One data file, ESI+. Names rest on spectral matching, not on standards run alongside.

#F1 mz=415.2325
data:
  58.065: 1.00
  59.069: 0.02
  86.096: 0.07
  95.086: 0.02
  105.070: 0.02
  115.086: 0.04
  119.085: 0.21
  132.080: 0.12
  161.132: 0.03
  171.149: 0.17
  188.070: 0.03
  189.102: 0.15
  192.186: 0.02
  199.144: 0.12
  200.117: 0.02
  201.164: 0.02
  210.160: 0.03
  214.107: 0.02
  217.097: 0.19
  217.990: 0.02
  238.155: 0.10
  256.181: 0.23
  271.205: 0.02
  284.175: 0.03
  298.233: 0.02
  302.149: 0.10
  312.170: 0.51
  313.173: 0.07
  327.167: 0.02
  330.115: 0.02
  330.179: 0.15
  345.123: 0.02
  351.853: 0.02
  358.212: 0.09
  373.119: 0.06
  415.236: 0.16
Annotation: C22H30N4O4, [M+H]+: Tentoxin or an isomer (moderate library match). CC(C)CC1NC(=O)C(C)N(C)C(=O)CNC(=O)C(=Cc2ccccc2)N(C)C1=O. Belongs to Organic acids and derivatives > Carboxylic acids and derivatives. Retention 12.4 min.
Assigned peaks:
- m/z 58.065 C3H8N+
- m/z 86.096 C5H12N+
- m/z 115.086 C5H11N2O+
- m/z 132.080 C9H10N+
- m/z 171.149 C9H19N2O+
- m/z 188.070 C11H10NO2+
- m/z 189.102 C11H13N2O+
- m/z 199.144 C10H19N2O2+
- m/z 210.160 C11H20N3O+
- m/z 217.097 C12H13N2O2+
- m/z 238.155 C12H20N3O2+
- m/z 256.181 C16H22N3+
- m/z 284.175 C17H22N3O+
- m/z 312.170 C18H22N3O2+
- m/z 358.212 C20H28N3O3+ loss of C2H3NO
- m/z 415.236 C22H31N4O4+ precursor

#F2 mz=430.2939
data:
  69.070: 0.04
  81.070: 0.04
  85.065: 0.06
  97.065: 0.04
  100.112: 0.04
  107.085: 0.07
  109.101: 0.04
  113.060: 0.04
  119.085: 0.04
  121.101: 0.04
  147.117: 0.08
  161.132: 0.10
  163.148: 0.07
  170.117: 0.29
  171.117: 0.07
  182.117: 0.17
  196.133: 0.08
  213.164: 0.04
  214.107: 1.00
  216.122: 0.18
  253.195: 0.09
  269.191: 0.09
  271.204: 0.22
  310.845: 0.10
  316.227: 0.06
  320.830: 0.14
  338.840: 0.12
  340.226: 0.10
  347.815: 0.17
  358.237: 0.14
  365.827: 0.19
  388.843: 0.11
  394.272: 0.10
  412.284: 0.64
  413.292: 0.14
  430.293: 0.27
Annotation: Level 3: C26H39NO4 | [M+H]+ | Cn1c(O)c(C(=O)C2C3C(C)CC(C)CC3C=CC2C2(C)OC2C)c(O)c1C(C)CC or isomer. Retention 12.4 min.
Assigned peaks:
- m/z 69.070 C5H9+
- m/z 81.070 C6H9+
- m/z 97.065 C6H9O+
- m/z 100.112 C6H14N+
- m/z 107.085 C8H11+
- m/z 109.101 C8H13+
- m/z 119.085 C9H11+
- m/z 147.117 C11H15+
- m/z 161.132 C12H17+
- m/z 163.148 C12H19+
- m/z 170.117 C9H16NO2+
- m/z 171.117 C13H15+
- m/z 182.117 C10H16NO2+
- m/z 196.133 C11H18NO2+
- m/z 213.164 C16H21+
- m/z 214.107 C10H16NO4+
- m/z 316.227 C20H30NO2+
- m/z 340.226 C22H30NO2+ loss of C4H10O2
- m/z 358.237 C22H32NO3+ loss of C4H8O
- m/z 394.272 C26H36NO2+ loss of 2 H2O
- m/z 412.284 C26H38NO3+ loss of H2O
- m/z 430.293 C26H40NO4+ precursor

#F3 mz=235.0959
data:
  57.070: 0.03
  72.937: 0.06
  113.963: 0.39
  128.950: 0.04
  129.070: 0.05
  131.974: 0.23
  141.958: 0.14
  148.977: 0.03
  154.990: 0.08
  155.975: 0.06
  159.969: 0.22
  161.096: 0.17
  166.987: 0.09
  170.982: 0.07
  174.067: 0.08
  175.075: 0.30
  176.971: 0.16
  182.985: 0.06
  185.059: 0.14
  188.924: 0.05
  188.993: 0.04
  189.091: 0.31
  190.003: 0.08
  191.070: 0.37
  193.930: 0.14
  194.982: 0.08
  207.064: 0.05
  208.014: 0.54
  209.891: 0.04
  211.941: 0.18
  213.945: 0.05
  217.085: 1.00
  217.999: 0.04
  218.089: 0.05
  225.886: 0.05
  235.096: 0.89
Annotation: Ion formula C13H15O4+; adduct and structure open. (p = 1.00). Retention 12.4 min.
Assigned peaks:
- m/z 129.070 C10H9+
- m/z 161.096 C11H13O+ loss of C2H2O3
- m/z 175.075 C11H11O2+ loss of C2H4O2
- m/z 185.059 C12H9O2+ loss of CH6O2
- m/z 189.091 C12H13O2+ loss of CH2O2
- m/z 191.070 C11H11O3+ loss of C2H4O
- m/z 207.064 C11H11O4+ loss of C2H4
- m/z 217.085 C13H13O3+ loss of H2O
- m/z 235.096 C13H15O4+ precursor

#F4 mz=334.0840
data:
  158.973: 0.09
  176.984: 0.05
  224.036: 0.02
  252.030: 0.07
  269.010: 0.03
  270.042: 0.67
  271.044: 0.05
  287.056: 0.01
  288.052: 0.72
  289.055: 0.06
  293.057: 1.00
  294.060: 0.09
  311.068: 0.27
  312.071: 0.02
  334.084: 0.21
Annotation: Not annotated. Retention 12.4 min.

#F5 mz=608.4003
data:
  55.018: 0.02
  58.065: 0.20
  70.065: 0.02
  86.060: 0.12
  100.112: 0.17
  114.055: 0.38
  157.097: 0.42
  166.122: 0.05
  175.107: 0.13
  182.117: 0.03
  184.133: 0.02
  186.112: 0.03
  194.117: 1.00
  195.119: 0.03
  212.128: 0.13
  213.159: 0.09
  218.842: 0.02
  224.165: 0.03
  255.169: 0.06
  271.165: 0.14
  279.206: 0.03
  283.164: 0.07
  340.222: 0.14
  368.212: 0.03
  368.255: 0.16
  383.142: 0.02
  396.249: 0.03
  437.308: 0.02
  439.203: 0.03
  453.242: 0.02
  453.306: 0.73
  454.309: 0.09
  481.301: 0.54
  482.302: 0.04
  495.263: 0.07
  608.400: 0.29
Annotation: Likely formula C31H53N5O7 ([M+H]+, ion C31H54N5O7+). Class: Peptidomimetics. (p = 1.00). Retention 12.5 min.
Assigned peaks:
- m/z 58.065 C3H8N+
- m/z 86.060 C4H8NO+
- m/z 100.112 C6H14N+
- m/z 114.055 C5H8NO2+
- m/z 157.097 C7H13N2O2+
- m/z 166.122 C10H16NO+
- m/z 175.107 C7H15N2O3+
- m/z 194.117 C11H16NO2+
- m/z 212.128 C11H18NO3+
- m/z 213.159 C11H21N2O2+
- m/z 255.169 C13H23N2O3+
- m/z 271.165 C13H23N2O4+
- m/z 283.164 C14H23N2O4+
- m/z 340.222 C17H30N3O4+
- m/z 453.306 C23H41N4O5+
- m/z 481.301 C24H41N4O6+
- m/z 608.400 C31H54N5O7+ precursor
Structure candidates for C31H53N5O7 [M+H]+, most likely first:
- 7% CCC(C)C1NC(=O)C2CCCN2C(=O)C(C(C)CC)OC(=O)CCNC(=O)C(C)N(C)C(=O)C(C(C)CC)N(C)C1=O
- 6% CCC(C)C1N=C(O)C2CCCN2C(=O)C(CC(C)C)OC(=O)CCN=C(O)C(C)N(C)C(=O)C(C(C)CC)N(C)C1=O
- 87% something else

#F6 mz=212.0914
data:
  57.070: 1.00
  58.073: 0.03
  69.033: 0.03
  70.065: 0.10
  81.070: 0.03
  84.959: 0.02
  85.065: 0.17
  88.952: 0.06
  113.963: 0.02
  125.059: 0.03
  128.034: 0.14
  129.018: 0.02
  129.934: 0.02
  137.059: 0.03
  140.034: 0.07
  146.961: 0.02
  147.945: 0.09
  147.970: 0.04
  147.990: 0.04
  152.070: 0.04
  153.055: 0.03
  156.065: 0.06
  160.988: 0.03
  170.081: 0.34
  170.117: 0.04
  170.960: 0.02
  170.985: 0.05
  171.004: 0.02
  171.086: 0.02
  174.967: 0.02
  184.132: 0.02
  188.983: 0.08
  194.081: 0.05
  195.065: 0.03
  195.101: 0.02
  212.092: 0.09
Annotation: Ion formula C10H14NO4+; adduct and structure open. (p = 0.99). Retention 12.4 min.
Assigned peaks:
- m/z 57.070 C4H9+
- m/z 70.065 C4H8N+
- m/z 85.065 C5H9O+
- m/z 128.034 C5H6NO3+ loss of C5H8O
- m/z 140.034 C6H6NO3+ loss of C4H8O
- m/z 156.065 C7H10NO3+ loss of C3H4O
- m/z 170.081 C8H12NO3+ loss of C2H2O
- m/z 194.081 C10H12NO3+ loss of H2O
- m/z 212.092 C10H14NO4+ precursor

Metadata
Organism or sample type: Alternaria
Acquired on: Q Exactive
Study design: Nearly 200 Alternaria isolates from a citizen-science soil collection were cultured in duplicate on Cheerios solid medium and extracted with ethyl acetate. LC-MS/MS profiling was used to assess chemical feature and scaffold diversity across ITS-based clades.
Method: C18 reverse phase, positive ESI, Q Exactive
Time: 3 weeks
Material: fungal culture extract
Extract: ethyl acetate
Project: Chemical and Genetic Fungal Diversity
